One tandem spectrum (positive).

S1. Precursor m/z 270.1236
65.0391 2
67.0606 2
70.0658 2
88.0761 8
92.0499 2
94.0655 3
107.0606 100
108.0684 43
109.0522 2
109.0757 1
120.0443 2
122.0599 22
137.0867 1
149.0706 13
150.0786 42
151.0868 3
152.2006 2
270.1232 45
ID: Ion C15H16N3O2+, likely [M+H]+ of C15H15N3O2; structure open. Retention time: 5.7 min.
Chance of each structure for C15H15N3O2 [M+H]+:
- Disperse Yellow 3, CC(=O)Nc1ccc(N=Nc2cc(C)ccc2O)cc1 26%
- none of these 74%

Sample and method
Acquired on: Q Exactive Plus
Study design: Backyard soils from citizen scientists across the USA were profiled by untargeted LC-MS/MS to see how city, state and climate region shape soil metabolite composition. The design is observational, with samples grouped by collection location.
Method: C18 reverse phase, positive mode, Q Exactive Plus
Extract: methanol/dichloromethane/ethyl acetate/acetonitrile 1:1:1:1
Material: backyard soil
State: OK
Setting: city: Oklahoma City
Title: Universtiy of Oklahoma USA soils 2019
